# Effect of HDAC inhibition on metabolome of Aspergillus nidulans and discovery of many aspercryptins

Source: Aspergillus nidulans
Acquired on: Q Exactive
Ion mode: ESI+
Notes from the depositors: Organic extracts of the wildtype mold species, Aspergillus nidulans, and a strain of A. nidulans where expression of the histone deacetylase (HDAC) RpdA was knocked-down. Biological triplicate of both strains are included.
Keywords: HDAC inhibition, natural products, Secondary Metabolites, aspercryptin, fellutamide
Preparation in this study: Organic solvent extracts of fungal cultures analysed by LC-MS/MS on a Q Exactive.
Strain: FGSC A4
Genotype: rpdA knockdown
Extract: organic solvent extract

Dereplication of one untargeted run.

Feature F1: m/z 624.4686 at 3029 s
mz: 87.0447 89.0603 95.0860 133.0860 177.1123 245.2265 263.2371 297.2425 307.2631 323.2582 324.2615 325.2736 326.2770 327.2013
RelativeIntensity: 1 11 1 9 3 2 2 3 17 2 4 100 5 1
assignment: - [C4H9O2+] - [C6H13O3+] - - - - [C20H35O2+] - - [C20H37O3+] - -
ID: C32H66NO10+; most likely C32H62O10 as [M+NH4]+. No structure assigned. Confidence 0.93.

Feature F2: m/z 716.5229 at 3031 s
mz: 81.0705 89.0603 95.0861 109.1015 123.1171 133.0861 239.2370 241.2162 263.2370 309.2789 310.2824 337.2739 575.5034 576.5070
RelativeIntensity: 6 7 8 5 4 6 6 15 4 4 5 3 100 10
assignment: [C6H9+] - [C7H11+] [C8H13+] - - [C16H31O+] [C15H29O2+] [C18H31O+] [C20H37O2+] - - [C37H67O4+] -
ID: PE 34:2, C39H74NO8P, [M+H]+; phosphatidylethanolamine by its class-specific fragments.

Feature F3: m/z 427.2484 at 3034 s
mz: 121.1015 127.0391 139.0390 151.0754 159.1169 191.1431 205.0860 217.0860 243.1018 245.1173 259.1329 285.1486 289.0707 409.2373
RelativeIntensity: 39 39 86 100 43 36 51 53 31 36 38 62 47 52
assignment: [C9H13+] [C6H7O3+] [C7H7O3+] [C9H11O2+] [C12H15+] [C13H19O+] [C12H13O3+] [C13H13O3+] [C15H15O3+] [C15H17O3+] [C16H19O3+] [C18H21O3+] - [C26H33O4+ (loss of H2O)]
ID: Composition C26H35O5+; not identified further. Confidence 0.99.
